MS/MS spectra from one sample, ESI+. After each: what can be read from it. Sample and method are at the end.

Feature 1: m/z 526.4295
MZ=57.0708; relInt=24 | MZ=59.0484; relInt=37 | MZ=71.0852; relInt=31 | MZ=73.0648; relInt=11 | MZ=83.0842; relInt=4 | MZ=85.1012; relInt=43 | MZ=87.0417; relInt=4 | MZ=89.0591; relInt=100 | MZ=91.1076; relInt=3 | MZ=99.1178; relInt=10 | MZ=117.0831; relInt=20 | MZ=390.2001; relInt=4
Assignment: C27H60NO8+; most likely C27H56O8 as [M+NH4]+. No structure assigned. tR 27.9 min.
Possible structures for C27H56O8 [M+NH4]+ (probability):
  CCCCCCCCCCCCCOCCOCCOCCOCCOCCOCCOCCO 0.46
  CC(C)CCCCCCCCCCOCCOCCOCCOCCOCCOCCOCCO 0.05
  not listed 0.49

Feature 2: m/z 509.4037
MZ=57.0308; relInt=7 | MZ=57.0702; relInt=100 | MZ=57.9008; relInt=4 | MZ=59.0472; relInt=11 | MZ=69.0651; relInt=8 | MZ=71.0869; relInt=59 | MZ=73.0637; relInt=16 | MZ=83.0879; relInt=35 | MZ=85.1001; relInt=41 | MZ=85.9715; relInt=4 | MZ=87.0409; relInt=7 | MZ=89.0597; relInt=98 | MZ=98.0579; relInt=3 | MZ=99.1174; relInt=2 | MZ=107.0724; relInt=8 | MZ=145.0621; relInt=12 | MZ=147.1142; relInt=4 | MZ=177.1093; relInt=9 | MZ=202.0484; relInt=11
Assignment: Ion formula C27H57O8+; adduct and structure open. Likely class: Organooxygen compounds. tR 27.9 min.

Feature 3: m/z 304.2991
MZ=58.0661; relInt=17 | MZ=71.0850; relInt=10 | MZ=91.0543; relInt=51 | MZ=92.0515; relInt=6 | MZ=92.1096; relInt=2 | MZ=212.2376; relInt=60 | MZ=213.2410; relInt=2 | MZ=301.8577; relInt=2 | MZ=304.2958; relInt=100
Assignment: Benzododecinium, CCCCCCCCCCCC[N+](C)(C)Cc1ccccc1 or a close isomer (C21H38N, [M]+). Likely class: Benzene and substituted derivatives. tR 28.0 min.
Possible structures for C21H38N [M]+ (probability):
  Benzododecinium, CCCCCCCCCCCC[N+](C)(C)Cc1ccccc1 0.94
  not listed 0.06

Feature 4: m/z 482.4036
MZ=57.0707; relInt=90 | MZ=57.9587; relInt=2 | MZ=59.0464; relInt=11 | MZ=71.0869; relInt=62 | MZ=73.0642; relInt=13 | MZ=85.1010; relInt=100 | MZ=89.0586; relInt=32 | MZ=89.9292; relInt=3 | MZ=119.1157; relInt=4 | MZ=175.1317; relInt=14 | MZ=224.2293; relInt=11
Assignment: C25H56NO7+; most likely C25H52O7 as [M+NH4]+. No structure assigned. tR 28.0 min.
Possible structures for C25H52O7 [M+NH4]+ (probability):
  CCCCCCCCCCOCC(C)OCC(C)OCC(C)OCCOCCOCCO (in silico) 0.21
  CCCCCCCCCCCCCOCCOCCOCCOCCOCCOCCO 0.03
  not listed 0.76

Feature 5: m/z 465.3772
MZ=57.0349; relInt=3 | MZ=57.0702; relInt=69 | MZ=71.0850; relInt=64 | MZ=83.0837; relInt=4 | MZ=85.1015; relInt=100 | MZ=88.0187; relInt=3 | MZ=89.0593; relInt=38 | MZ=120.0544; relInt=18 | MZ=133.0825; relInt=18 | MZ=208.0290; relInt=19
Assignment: Ion formula C25H53O7+; adduct and structure open. tR 28.0 min.

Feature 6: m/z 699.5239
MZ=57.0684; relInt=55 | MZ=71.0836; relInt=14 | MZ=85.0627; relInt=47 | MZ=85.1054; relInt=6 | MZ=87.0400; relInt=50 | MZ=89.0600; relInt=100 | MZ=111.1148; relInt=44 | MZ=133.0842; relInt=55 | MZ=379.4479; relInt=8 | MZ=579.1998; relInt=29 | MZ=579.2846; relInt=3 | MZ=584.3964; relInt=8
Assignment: C36H75O12+; most likely C36H74O12 as [M+H]+. No structure assigned. tR 28.0 min.
Possible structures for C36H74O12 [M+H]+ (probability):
  CCCCCCCCCCCCCCOCCOCCOCCOCCOCCOCCOCCOCCOCCOCCOCCO 0.53
  CCCCCCCCCCCCOCCCCOCCOCCOCCOCCOCCOCCOCCOCCOCCOCCO 0.04
  not listed 0.43

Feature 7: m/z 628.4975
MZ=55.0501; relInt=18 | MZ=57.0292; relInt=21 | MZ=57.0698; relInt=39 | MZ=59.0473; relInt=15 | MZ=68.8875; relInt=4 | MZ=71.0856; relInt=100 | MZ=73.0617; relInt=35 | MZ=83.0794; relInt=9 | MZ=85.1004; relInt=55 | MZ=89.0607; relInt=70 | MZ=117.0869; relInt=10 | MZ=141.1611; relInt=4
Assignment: C32H70NO10+; most likely C32H66O10 as [M+NH4]+. No structure assigned. tR 28.1 min.
Possible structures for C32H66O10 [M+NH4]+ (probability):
  CCCCCCCCCCOCC(C)OCC(C)OCC(C)OCC(C)OCCOCCOCCOCCOCCO (in silico) 0.17
  not listed 0.83

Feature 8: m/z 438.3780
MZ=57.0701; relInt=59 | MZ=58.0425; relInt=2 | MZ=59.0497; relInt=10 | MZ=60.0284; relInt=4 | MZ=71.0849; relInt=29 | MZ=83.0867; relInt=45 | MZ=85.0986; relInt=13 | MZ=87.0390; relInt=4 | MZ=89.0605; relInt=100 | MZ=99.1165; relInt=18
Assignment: Ion formula C23H52NO6+; adduct and structure open. Another ion of the same compound would help confirm this. tR 28.1 min.

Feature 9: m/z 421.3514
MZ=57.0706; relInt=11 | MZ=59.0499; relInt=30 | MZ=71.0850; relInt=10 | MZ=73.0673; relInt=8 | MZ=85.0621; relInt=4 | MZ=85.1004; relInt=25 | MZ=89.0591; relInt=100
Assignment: C23H49O6+; most likely C23H48O6 as [M+H]+. No structure assigned. tR 28.1 min.
Possible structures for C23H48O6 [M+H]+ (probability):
  CCCCCCCCCCOCC(C)OCC(C)OCC(C)OCCOCCO (in silico) 0.21
  not listed 0.79

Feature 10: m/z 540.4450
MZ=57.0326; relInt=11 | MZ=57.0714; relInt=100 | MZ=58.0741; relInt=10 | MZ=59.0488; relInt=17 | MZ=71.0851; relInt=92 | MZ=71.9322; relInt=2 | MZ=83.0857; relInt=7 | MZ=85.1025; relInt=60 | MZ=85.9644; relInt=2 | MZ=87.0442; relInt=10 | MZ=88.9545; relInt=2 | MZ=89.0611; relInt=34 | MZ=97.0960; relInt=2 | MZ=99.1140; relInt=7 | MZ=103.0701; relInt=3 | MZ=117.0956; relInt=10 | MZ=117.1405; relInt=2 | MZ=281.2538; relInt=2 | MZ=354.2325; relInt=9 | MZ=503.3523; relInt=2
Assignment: C28H62NO8+; most likely C28H58O8 as [M+NH4]+. No structure assigned. tR 28.3 min.
Possible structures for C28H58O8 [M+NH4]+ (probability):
  CCCCCCCCCCCCCCOCCOCCOCCOCCOCCOCCOCCO 0.13
  CCCCCCCCCCOCC(C)OCC(C)OCC(C)OCC(C)OCCOCCOCCO (in silico) 0.10
  CCCCCCCCCCCCOCC(C)OCC(C)OCCOCCOCCOCCOCCO 0.07
  not listed 0.70

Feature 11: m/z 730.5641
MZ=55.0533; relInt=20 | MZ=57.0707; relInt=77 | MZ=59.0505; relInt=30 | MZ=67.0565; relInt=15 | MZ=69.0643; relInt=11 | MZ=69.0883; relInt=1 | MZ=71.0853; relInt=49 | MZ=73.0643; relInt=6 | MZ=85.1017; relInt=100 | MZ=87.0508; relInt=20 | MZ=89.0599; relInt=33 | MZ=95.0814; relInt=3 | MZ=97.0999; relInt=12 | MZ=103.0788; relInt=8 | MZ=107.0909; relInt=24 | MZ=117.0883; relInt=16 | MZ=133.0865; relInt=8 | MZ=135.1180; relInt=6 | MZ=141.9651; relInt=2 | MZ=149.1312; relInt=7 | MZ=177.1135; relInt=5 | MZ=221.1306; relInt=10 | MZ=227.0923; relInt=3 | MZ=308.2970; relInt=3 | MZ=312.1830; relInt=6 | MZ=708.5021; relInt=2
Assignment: C37H80NO12+; most likely C37H76O12 as [M+NH4]+. No structure assigned. Likely class: Organooxygen compounds. tR 28.3 min.
Possible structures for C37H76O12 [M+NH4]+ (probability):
  CCCCCCCCCCCCOCC(C)OCC(C)OCC(C)OCCOCCOCCOCCOCCOCCOCCOCCO (in silico) 0.12
  CCCCCCCCCCCCCCCOCCOCCOCCOCCOCCOCCOCCOCCOCCOCCOCCO 0.06
  not listed 0.82

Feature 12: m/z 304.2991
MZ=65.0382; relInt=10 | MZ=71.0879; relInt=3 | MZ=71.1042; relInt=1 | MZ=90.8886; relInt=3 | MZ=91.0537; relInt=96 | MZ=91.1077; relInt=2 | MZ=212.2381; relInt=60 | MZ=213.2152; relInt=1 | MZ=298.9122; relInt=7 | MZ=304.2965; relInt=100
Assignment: Benzododecinium, CCCCCCCCCCCC[N+](C)(C)Cc1ccccc1 or a close isomer (C21H38N, [M]+). tR 28.4 min.
Possible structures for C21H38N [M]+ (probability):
  Benzododecinium, CCCCCCCCCCCC[N+](C)(C)Cc1ccccc1 0.92
  not listed 0.08

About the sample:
Sample origin: Streptomyces sp.
Acquired on: 6530A Q-TOF LC/MS
Sample metadata: latitude and longitude as deposited: 26.59 N, 102.03 W
Title: Mexican Actinobacterial Isolates
